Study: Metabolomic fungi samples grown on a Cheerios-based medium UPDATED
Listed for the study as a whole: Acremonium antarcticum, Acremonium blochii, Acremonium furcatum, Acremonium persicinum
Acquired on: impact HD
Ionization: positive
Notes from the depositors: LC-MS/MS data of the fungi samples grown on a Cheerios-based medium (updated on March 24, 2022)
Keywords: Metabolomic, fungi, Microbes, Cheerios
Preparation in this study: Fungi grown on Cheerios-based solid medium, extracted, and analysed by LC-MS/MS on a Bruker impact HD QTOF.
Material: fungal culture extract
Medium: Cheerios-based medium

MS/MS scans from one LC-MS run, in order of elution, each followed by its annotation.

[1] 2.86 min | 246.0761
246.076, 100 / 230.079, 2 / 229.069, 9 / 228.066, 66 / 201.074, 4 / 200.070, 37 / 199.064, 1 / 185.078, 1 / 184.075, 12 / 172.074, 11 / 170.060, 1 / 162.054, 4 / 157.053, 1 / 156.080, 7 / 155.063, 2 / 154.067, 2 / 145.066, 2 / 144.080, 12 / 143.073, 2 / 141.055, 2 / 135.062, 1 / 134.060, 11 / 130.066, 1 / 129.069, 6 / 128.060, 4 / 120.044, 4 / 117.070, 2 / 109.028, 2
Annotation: Main product ions: 228.066 C13H10NO3+, 200.070 C12H10NO2+, 184.075 C12H10NO+, 172.074 C11H10NO+, 144.080 C10H10N+, 134.060 C8H8NO+. Ion C13H12NO4+, likely [M+H]+ of C13H11NO4; structure open.

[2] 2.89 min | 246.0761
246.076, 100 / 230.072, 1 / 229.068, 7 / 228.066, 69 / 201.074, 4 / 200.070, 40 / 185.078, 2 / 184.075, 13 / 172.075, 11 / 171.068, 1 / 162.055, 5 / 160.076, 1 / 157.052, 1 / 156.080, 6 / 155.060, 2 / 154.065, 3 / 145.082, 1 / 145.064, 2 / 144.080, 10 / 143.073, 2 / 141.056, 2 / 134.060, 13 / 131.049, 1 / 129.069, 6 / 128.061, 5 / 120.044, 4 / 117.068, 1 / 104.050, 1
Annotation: Fragments: 228.066 C13H10NO3+, 200.070 C12H10NO2+, 184.075 C12H10NO+, 172.075 C11H10NO+, 144.080 C10H10N+, 134.060 C8H8NO+. Ion C13H12NO4+, likely [M+H]+ of C13H11NO4; structure open.

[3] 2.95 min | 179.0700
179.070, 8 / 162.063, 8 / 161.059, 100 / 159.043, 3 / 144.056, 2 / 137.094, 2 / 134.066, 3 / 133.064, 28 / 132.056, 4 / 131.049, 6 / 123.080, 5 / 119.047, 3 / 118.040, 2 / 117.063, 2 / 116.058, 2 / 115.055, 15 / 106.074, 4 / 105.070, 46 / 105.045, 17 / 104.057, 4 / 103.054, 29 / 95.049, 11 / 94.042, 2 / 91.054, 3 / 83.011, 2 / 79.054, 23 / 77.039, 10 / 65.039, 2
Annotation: Peaks explained: 161.059 C10H9O2+, 133.064 C9H9O+, 105.070 C8H9+, 103.054 C8H7+. Ion formula C10H11O3+; adduct and structure open.

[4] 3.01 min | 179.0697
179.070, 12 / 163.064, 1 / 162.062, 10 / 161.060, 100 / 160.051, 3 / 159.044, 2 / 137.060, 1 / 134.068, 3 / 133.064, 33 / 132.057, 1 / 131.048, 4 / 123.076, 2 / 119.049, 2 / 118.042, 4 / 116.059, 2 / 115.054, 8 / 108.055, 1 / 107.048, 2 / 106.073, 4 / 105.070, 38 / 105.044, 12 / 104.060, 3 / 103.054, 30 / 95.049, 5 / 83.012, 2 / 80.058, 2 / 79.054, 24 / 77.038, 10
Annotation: Ion formula C10H11O3+; adduct and structure open.

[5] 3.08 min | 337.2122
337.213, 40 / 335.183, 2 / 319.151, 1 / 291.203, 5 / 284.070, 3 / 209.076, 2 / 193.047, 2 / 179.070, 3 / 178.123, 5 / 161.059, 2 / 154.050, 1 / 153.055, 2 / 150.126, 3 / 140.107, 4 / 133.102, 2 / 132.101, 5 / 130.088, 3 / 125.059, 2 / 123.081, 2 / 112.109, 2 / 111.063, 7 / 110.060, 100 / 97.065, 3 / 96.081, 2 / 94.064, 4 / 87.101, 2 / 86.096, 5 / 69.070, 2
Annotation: Assigned ions: 178.123 C11H16NO+, 140.107 C8H14NO+, 110.060 C6H8NO+, 94.064 C6H8N+, 86.096 C5H12N+. Ion C18H29N2O4+, likely [M+H]+ of C18H28N2O4; structure open.
